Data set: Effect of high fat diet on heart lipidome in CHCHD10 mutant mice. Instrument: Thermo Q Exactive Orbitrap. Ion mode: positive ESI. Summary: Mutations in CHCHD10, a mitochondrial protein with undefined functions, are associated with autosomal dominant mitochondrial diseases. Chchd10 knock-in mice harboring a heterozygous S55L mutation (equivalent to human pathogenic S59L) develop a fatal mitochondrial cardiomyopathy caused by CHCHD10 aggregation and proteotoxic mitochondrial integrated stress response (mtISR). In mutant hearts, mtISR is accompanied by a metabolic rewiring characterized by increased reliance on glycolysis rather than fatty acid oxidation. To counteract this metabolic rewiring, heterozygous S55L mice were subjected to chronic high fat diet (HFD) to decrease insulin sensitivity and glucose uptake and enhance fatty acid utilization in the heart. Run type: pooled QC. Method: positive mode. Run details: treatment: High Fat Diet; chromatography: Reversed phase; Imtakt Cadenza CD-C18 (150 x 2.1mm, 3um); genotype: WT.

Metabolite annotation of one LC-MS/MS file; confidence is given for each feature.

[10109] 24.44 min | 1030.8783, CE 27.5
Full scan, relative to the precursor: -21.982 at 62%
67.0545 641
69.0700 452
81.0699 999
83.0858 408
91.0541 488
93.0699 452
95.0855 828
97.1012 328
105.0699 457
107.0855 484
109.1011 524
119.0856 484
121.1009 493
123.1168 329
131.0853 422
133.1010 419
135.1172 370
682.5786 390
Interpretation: The ion is C67H116NO6+. Class: Glycerolipids.
Peak formulas, by exact mass: m/z 67.0545 C5H7+; m/z 69.0700 C5H9+; m/z 81.0699 C6H9+; m/z 83.0858 C6H11+; m/z 91.0541 C7H7+; m/z 93.0699 C7H9+; m/z 95.0855 C7H11+; m/z 97.1012 C7H13+; m/z 105.0699 C8H9+; m/z 107.0855 C8H11+; m/z 109.1011 C8H13+; m/z 119.0856 C9H11+; m/z 121.1009 C9H13+; m/z 123.1168 C9H15+; m/z 131.0853 C10H11+; m/z 133.1010 C10H13+; m/z 135.1172 C10H15+; m/z 682.5786 C44H76NO4+

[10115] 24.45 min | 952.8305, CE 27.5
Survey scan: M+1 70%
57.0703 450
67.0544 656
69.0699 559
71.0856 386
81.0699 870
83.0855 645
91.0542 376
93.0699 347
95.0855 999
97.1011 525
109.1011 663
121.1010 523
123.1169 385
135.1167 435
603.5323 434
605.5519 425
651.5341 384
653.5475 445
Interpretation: The ion is C61H110NO6+. Class: Glycerolipids.
Peak formulas, by exact mass: m/z 57.0703 C4H9+; m/z 67.0544 C5H7+; m/z 69.0699 C5H9+; m/z 71.0856 C5H11+; m/z 81.0699 C6H9+; m/z 83.0855 C6H11+; m/z 91.0542 C7H7+; m/z 93.0699 C7H9+; m/z 95.0855 C7H11+; m/z 97.1011 C7H13+; m/z 109.1011 C8H13+; m/z 121.1010 C9H13+; m/z 123.1169 C9H15+; m/z 135.1167 C10H15+; m/z 603.5323 C39H71O4+; m/z 651.5341 C43H71O4+; m/z 653.5475 C43H73O4+

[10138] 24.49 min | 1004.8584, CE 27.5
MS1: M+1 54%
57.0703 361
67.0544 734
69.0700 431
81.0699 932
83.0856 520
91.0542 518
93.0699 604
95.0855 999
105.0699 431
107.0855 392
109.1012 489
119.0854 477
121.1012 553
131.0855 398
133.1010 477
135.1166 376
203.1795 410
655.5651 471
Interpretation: The ion is C65H114NO6+. Class: Glycerolipids.
Peak formulas, by exact mass: m/z 57.0703 C4H9+; m/z 67.0544 C5H7+; m/z 69.0700 C5H9+; m/z 81.0699 C6H9+; m/z 83.0856 C6H11+; m/z 91.0542 C7H7+; m/z 93.0699 C7H9+; m/z 95.0855 C7H11+; m/z 105.0699 C8H9+; m/z 107.0855 C8H11+; m/z 109.1012 C8H13+; m/z 119.0854 C9H11+; m/z 121.1012 C9H13+; m/z 131.0855 C10H11+; m/z 133.1010 C10H13+; m/z 135.1166 C10H15+; m/z 203.1795 C15H23+; m/z 655.5651 C43H75O4+

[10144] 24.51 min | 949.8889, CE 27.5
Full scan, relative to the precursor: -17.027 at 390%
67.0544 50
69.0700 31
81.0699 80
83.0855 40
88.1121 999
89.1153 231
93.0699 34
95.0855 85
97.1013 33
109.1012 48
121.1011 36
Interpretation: The ion is C59H117N2O6+. This ion alone may not settle the call.
Peak formulas, by exact mass: m/z 67.0544 C5H7+; m/z 81.0699 C6H9+; m/z 83.0855 C6H11+; m/z 88.1121 C5H14N+; m/z 95.0855 C7H11+; m/z 109.1012 C8H13+

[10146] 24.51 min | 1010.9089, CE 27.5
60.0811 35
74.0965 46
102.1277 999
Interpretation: No confident match or formula.

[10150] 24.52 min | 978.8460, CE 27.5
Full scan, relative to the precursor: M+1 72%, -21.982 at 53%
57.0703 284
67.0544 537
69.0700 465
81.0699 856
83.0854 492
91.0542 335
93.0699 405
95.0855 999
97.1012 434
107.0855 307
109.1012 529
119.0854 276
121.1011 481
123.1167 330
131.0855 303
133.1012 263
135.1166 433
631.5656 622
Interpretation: The ion is C63H112NO6+. Class: Glycerolipids.
Peak formulas, by exact mass: m/z 57.0703 C4H9+; m/z 67.0544 C5H7+; m/z 69.0700 C5H9+; m/z 81.0699 C6H9+; m/z 83.0854 C6H11+; m/z 91.0542 C7H7+; m/z 93.0699 C7H9+; m/z 95.0855 C7H11+; m/z 97.1012 C7H13+; m/z 107.0855 C8H11+; m/z 109.1012 C8H13+; m/z 119.0854 C9H11+; m/z 121.1011 C9H13+; m/z 123.1167 C9H15+; m/z 131.0855 C10H11+; m/z 133.1012 C10H13+; m/z 135.1166 C10H15+; m/z 631.5656 C41H75O4+

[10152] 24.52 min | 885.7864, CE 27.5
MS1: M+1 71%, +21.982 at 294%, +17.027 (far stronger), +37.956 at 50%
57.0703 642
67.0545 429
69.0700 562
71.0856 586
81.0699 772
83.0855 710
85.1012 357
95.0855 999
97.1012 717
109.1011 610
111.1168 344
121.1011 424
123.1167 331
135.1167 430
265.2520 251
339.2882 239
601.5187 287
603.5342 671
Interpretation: [M+H]+ of C57H104O6. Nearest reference: TG 54:3; the fit is partial. Class: triacylglycerol.
Peak formulas, by exact mass: m/z 67.0545 C5H7+; m/z 69.0700 C5H9+; m/z 81.0699 C6H9+; m/z 83.0855 C6H11+; m/z 95.0855 C7H11+; m/z 97.1012 C7H13+; m/z 109.1011 C8H13+; m/z 111.1168 C8H15+; m/z 121.1011 C9H13+; m/z 123.1167 C9H15+; m/z 135.1167 C10H15+; m/z 265.2520 C18H33O+; m/z 603.5342 C39H71O4+

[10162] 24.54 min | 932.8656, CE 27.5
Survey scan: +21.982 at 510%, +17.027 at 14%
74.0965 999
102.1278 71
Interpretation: The ion is C59H114NO6+. Class: Glycerolipids.

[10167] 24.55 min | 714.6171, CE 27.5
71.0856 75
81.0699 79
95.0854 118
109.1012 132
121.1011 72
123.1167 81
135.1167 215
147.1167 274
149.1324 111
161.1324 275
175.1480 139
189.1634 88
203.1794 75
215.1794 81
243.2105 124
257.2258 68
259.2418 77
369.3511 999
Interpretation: Lipid: CE 22:6 (C49H76O2, [M+NH4]+).
Peak formulas, by exact mass: m/z 71.0856 C5H11+; m/z 81.0699 C6H9+; m/z 95.0854 C7H11+; m/z 109.1012 C8H13+; m/z 121.1011 C9H13+; m/z 123.1167 C9H15+; m/z 135.1167 C10H15+; m/z 147.1167 C11H15+; m/z 149.1324 C11H17+; m/z 161.1324 C12H17+; m/z 175.1480 C13H19+; m/z 189.1634 C14H21+; m/z 203.1794 C15H23+; m/z 215.1794 C16H23+; m/z 243.2105 C18H27+; m/z 257.2258 C19H29+; m/z 259.2418 C19H31+; m/z 369.3511 C27H45+

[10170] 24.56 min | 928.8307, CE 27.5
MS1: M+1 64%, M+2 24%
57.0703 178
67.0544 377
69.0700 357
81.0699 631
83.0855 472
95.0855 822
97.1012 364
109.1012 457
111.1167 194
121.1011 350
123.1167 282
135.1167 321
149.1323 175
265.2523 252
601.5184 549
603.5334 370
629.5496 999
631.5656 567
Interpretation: [M+NH4]+ of TG 56:4, C59H106O6 (rule-based lipid annotation).
Peak formulas, by exact mass: m/z 57.0703 C4H9+; m/z 67.0544 C5H7+; m/z 69.0700 C5H9+; m/z 81.0699 C6H9+; m/z 83.0855 C6H11+; m/z 95.0855 C7H11+; m/z 97.1012 C7H13+; m/z 109.1012 C8H13+; m/z 111.1167 C8H15+; m/z 121.1011 C9H13+; m/z 123.1167 C9H15+; m/z 135.1167 C10H15+; m/z 149.1323 C11H17+; m/z 265.2523 C18H33O+; m/z 601.5184 C39H69O4+; m/z 603.5334 C39H71O4+; m/z 629.5496 C41H73O4+; m/z 631.5656 C41H75O4+

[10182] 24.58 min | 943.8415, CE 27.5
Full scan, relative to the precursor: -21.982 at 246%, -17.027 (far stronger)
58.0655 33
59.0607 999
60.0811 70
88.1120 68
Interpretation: The ion is C59H111N2O6+. This ion alone may not settle the call.
Peak formulas, by exact mass: m/z 59.0607 C2H7N2+; m/z 60.0811 C3H10N+; m/z 88.1120 C5H14N+

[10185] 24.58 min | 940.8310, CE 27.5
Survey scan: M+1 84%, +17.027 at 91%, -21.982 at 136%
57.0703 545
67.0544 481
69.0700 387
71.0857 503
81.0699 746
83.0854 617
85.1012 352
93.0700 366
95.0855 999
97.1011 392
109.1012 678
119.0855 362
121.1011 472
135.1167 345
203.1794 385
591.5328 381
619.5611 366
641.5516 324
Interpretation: C60H110NO6+; most likely C60H106O6 as [M+NH4]+. No structure assigned. Class: Glycerolipids.
Peak formulas, by exact mass: m/z 57.0703 C4H9+; m/z 67.0544 C5H7+; m/z 69.0700 C5H9+; m/z 71.0857 C5H11+; m/z 81.0699 C6H9+; m/z 83.0854 C6H11+; m/z 85.1012 C6H13+; m/z 93.0700 C7H9+; m/z 95.0855 C7H11+; m/z 97.1011 C7H13+; m/z 109.1012 C8H13+; m/z 119.0855 C9H11+; m/z 121.1011 C9H13+; m/z 135.1167 C10H15+; m/z 203.1794 C15H23+; m/z 591.5328 C38H71O4+; m/z 641.5516 C42H73O4+

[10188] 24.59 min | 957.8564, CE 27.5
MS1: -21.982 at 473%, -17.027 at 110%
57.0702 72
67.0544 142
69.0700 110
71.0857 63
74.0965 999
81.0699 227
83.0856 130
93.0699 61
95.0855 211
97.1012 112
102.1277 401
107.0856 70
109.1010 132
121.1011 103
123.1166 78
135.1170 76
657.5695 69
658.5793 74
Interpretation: The ion is C60H113N2O6+. This ion alone may not settle the call.
Peak formulas, by exact mass: m/z 57.0702 C4H9+; m/z 67.0544 C5H7+; m/z 69.0700 C5H9+; m/z 71.0857 C5H11+; m/z 74.0965 C4H12N+; m/z 81.0699 C6H9+; m/z 83.0856 C6H11+; m/z 93.0699 C7H9+; m/z 95.0855 C7H11+; m/z 97.1012 C7H13+; m/z 102.1277 C6H16N+; m/z 107.0856 C8H11+; m/z 109.1010 C8H13+; m/z 121.1011 C9H13+; m/z 123.1166 C9H15+; m/z 135.1170 C10H15+

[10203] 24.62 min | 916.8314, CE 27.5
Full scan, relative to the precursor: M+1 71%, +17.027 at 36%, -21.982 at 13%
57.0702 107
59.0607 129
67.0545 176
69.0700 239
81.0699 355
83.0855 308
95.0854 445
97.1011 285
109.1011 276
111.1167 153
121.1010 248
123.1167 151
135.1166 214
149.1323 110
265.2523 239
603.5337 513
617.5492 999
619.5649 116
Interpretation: Level 3: TG 55:3 | C58H106O6 | [M+NH4]+.
Peak formulas, by exact mass: m/z 57.0702 C4H9+; m/z 67.0545 C5H7+; m/z 69.0700 C5H9+; m/z 81.0699 C6H9+; m/z 83.0855 C6H11+; m/z 95.0854 C7H11+; m/z 97.1011 C7H13+; m/z 109.1011 C8H13+; m/z 111.1167 C8H15+; m/z 121.1010 C9H13+; m/z 123.1167 C9H15+; m/z 135.1166 C10H15+; m/z 149.1323 C11H17+; m/z 265.2523 C18H33O+; m/z 603.5337 C39H71O4+; m/z 617.5492 C40H73O4+; m/z 619.5649 C40H75O4+

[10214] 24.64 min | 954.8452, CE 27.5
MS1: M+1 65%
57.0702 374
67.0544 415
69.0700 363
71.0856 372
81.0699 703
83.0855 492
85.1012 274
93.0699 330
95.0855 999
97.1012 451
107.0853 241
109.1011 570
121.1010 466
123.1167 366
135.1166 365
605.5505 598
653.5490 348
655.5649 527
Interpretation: triacylglycerol; TG 58:5; C61H108O6; [M+NH4]+.
Peak formulas, by exact mass: m/z 57.0702 C4H9+; m/z 67.0544 C5H7+; m/z 69.0700 C5H9+; m/z 71.0856 C5H11+; m/z 81.0699 C6H9+; m/z 83.0855 C6H11+; m/z 85.1012 C6H13+; m/z 93.0699 C7H9+; m/z 95.0855 C7H11+; m/z 97.1012 C7H13+; m/z 107.0853 C8H11+; m/z 109.1011 C8H13+; m/z 121.1010 C9H13+; m/z 123.1167 C9H15+; m/z 135.1166 C10H15+; m/z 605.5505 C39H73O4+; m/z 653.5490 C43H73O4+; m/z 655.5649 C43H75O4+

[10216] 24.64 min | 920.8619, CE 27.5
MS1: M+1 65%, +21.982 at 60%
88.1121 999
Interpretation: The ion is C58H114NO6+. Class: Glycerolipids.

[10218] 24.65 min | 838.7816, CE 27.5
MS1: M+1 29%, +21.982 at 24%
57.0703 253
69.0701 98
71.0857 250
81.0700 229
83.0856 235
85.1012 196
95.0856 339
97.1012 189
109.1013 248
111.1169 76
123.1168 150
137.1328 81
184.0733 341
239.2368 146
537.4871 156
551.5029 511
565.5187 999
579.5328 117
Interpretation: Level 3: TG 49:0 | C52H100O6 | [M+NH4]+.
Peak formulas, by exact mass: m/z 57.0703 C4H9+; m/z 69.0701 C5H9+; m/z 71.0857 C5H11+; m/z 81.0700 C6H9+; m/z 83.0856 C6H11+; m/z 85.1012 C6H13+; m/z 95.0856 C7H11+; m/z 97.1012 C7H13+; m/z 109.1013 C8H13+; m/z 111.1169 C8H15+; m/z 123.1168 C9H15+; m/z 137.1328 C10H17+; m/z 239.2368 C16H31O+; m/z 537.4871 C34H65O4+; m/z 551.5029 C35H67O4+; m/z 565.5187 C36H69O4+; m/z 579.5328 C37H71O4+

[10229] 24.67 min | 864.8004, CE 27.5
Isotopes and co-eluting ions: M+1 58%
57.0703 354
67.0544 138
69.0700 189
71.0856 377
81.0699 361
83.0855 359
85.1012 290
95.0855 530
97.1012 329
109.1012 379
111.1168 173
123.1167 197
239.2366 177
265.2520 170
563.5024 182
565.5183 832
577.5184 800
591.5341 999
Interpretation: triacylglycerol; TG 51:1; C54H102O6; [M+NH4]+.
Peak formulas, by exact mass: m/z 57.0703 C4H9+; m/z 67.0544 C5H7+; m/z 69.0700 C5H9+; m/z 71.0856 C5H11+; m/z 81.0699 C6H9+; m/z 83.0855 C6H11+; m/z 85.1012 C6H13+; m/z 95.0855 C7H11+; m/z 97.1012 C7H13+; m/z 109.1012 C8H13+; m/z 111.1168 C8H15+; m/z 123.1167 C9H15+; m/z 239.2366 C16H31O+; m/z 265.2520 C18H33O+; m/z 563.5024 C36H67O4+; m/z 565.5183 C36H69O4+; m/z 577.5184 C37H69O4+; m/z 591.5341 C38H71O4+

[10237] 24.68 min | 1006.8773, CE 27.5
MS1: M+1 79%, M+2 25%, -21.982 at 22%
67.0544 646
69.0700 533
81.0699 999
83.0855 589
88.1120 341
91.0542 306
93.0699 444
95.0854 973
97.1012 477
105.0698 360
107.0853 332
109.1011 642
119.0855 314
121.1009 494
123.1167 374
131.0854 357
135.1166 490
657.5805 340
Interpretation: The ion is C65H116NO6+. Class: Glycerolipids.
Peak formulas, by exact mass: m/z 67.0544 C5H7+; m/z 69.0700 C5H9+; m/z 81.0699 C6H9+; m/z 83.0855 C6H11+; m/z 91.0542 C7H7+; m/z 93.0699 C7H9+; m/z 95.0854 C7H11+; m/z 97.1012 C7H13+; m/z 105.0698 C8H9+; m/z 107.0853 C8H11+; m/z 109.1011 C8H13+; m/z 119.0855 C9H11+; m/z 121.1009 C9H13+; m/z 123.1167 C9H15+; m/z 131.0854 C10H11+; m/z 135.1166 C10H15+; m/z 657.5805 C43H77O4+

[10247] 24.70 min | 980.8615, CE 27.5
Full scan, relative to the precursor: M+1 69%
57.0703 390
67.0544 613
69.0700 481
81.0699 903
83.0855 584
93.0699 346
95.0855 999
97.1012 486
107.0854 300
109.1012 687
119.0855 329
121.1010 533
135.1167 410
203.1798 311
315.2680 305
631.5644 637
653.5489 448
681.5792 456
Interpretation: The ion is C63H114NO6+. Class: Glycerolipids.
Peak formulas, by exact mass: m/z 57.0703 C4H9+; m/z 67.0544 C5H7+; m/z 69.0700 C5H9+; m/z 81.0699 C6H9+; m/z 83.0855 C6H11+; m/z 93.0699 C7H9+; m/z 95.0855 C7H11+; m/z 97.1012 C7H13+; m/z 107.0854 C8H11+; m/z 109.1012 C8H13+; m/z 119.0855 C9H11+; m/z 121.1010 C9H13+; m/z 135.1167 C10H15+; m/z 203.1798 C15H23+; m/z 315.2680 C22H35O+; m/z 631.5644 C41H75O4+; m/z 653.5489 C43H73O4+; m/z 681.5792 C45H77O4+

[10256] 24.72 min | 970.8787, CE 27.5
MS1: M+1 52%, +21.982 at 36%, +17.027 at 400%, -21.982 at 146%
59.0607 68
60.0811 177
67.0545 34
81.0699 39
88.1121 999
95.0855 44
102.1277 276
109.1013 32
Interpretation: The ion is C62H116NO6+. Class: Glycerolipids.
Peak formulas, by exact mass: m/z 95.0855 C7H11+

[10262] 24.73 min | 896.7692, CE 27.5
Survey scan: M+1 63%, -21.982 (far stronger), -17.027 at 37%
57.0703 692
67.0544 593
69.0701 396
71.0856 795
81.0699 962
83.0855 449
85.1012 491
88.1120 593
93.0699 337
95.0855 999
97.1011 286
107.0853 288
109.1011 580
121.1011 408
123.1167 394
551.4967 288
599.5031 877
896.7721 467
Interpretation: The ion is C57H102NO6+. Class: Glycerolipids.
Peak formulas, by exact mass: m/z 57.0703 C4H9+; m/z 67.0544 C5H7+; m/z 69.0701 C5H9+; m/z 71.0856 C5H11+; m/z 81.0699 C6H9+; m/z 83.0855 C6H11+; m/z 85.1012 C6H13+; m/z 93.0699 C7H9+; m/z 95.0855 C7H11+; m/z 97.1011 C7H13+; m/z 107.0853 C8H11+; m/z 109.1011 C8H13+; m/z 121.1011 C9H13+; m/z 123.1167 C9H15+; m/z 599.5031 C39H67O4+; m/z 896.7721 C57H102NO6+ (precursor)

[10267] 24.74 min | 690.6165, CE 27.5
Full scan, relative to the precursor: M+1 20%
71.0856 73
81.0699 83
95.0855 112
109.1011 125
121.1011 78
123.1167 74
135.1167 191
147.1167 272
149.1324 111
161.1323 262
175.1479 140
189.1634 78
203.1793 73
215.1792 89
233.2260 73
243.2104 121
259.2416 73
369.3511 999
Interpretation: cholesteryl ester; CE 20:4; C47H76O2; [M+NH4]+.
Peak formulas, by exact mass: m/z 71.0856 C5H11+; m/z 81.0699 C6H9+; m/z 95.0855 C7H11+; m/z 109.1011 C8H13+; m/z 121.1011 C9H13+; m/z 123.1167 C9H15+; m/z 135.1167 C10H15+; m/z 147.1167 C11H15+; m/z 149.1324 C11H17+; m/z 161.1323 C12H17+; m/z 175.1479 C13H19+; m/z 189.1634 C14H21+; m/z 203.1793 C15H23+; m/z 215.1792 C16H23+; m/z 233.2260 C17H29+; m/z 243.2104 C18H27+; m/z 259.2416 C19H31+; m/z 369.3511 C27H45+

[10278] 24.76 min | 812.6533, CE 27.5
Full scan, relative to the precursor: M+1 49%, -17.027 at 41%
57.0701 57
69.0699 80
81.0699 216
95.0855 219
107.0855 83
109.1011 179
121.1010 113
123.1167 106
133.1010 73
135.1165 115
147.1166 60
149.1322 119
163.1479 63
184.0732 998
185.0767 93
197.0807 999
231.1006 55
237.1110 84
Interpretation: Precursor ion composition C47H91NO7P+; no structure assigned.
Peak formulas, by exact mass: m/z 57.0701 C4H9+; m/z 69.0699 C5H9+; m/z 81.0699 C6H9+; m/z 95.0855 C7H11+; m/z 107.0855 C8H11+; m/z 109.1011 C8H13+; m/z 121.1010 C9H13+; m/z 123.1167 C9H15+; m/z 133.1010 C10H13+; m/z 135.1165 C10H15+; m/z 147.1166 C11H15+; m/z 149.1322 C11H17+; m/z 163.1479 C12H19+; m/z 197.0807 C10H13O4+; m/z 231.1006 C14H15O3+; m/z 237.1110 C13H17O4+

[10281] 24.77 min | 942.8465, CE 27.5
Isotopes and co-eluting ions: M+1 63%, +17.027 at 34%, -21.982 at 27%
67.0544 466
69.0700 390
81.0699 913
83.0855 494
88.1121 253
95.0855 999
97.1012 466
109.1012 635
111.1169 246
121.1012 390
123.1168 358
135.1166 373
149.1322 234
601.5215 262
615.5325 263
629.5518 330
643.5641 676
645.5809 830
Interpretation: The ion is C60H112NO6+. Class: Glycerolipids.
Peak formulas, by exact mass: m/z 67.0544 C5H7+; m/z 69.0700 C5H9+; m/z 81.0699 C6H9+; m/z 83.0855 C6H11+; m/z 95.0855 C7H11+; m/z 97.1012 C7H13+; m/z 109.1012 C8H13+; m/z 111.1169 C8H15+; m/z 121.1012 C9H13+; m/z 123.1168 C9H15+; m/z 135.1166 C10H15+; m/z 149.1322 C11H17+; m/z 615.5325 C40H71O4+; m/z 629.5518 C41H73O4+; m/z 643.5641 C42H75O4+; m/z 645.5809 C42H77O4+

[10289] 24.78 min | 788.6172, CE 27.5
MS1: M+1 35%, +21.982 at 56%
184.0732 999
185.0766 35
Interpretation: [M+H]+ of PC 36:1, C44H86NO8P (rule-based lipid annotation).

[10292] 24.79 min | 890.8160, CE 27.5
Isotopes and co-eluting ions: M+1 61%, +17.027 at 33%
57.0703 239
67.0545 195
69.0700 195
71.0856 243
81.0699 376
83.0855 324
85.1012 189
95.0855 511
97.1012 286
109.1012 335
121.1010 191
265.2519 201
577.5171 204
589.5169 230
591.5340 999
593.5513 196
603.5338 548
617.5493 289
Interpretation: Level 3: TG 53:2 | C56H104O6 | [M+NH4]+.
Peak formulas, by exact mass: m/z 57.0703 C4H9+; m/z 67.0545 C5H7+; m/z 69.0700 C5H9+; m/z 71.0856 C5H11+; m/z 81.0699 C6H9+; m/z 83.0855 C6H11+; m/z 85.1012 C6H13+; m/z 95.0855 C7H11+; m/z 97.1012 C7H13+; m/z 109.1012 C8H13+; m/z 121.1010 C9H13+; m/z 265.2519 C18H33O+; m/z 577.5171 C37H69O4+; m/z 589.5169 C38H69O4+; m/z 591.5340 C38H71O4+; m/z 593.5513 C38H73O4+; m/z 603.5338 C39H71O4+; m/z 617.5493 C40H73O4+

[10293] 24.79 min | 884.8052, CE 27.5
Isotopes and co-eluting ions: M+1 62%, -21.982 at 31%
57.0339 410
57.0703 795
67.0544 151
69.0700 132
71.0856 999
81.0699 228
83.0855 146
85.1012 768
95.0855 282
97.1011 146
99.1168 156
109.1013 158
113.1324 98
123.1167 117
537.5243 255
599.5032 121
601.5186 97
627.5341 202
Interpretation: The ion is C57H106NO5+. This ion alone may not settle the call.
Peak formulas, by exact mass: m/z 57.0339 C3H5O+; m/z 57.0703 C4H9+; m/z 67.0544 C5H7+; m/z 69.0700 C5H9+; m/z 71.0856 C5H11+; m/z 81.0699 C6H9+; m/z 83.0855 C6H11+; m/z 85.1012 C6H13+; m/z 95.0855 C7H11+; m/z 97.1011 C7H13+; m/z 99.1168 C7H15+; m/z 109.1013 C8H13+; m/z 113.1324 C8H17+; m/z 123.1167 C9H15+; m/z 537.5243 C35H69O3+; m/z 599.5032 C39H67O4+; m/z 601.5186 C39H69O4+; m/z 627.5341 C41H71O4+

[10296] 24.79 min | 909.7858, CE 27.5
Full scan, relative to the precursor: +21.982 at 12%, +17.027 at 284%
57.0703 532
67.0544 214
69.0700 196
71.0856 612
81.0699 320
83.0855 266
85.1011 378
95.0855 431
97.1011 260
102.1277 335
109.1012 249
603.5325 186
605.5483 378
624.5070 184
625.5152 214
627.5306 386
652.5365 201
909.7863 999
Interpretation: Ion formula probably C57H106NaO6+.
Peak formulas, by exact mass: m/z 57.0703 C4H9+; m/z 67.0544 C5H7+; m/z 69.0700 C5H9+; m/z 71.0856 C5H11+; m/z 81.0699 C6H9+; m/z 83.0855 C6H11+; m/z 85.1011 C6H13+; m/z 95.0855 C7H11+; m/z 97.1011 C7H13+; m/z 109.1012 C8H13+; m/z 624.5070 C39H69NaO4+•; m/z 625.5152 C39H70NaO4+; m/z 627.5306 C39H72NaO4+; m/z 909.7863 C57H106NaO6+ (precursor)
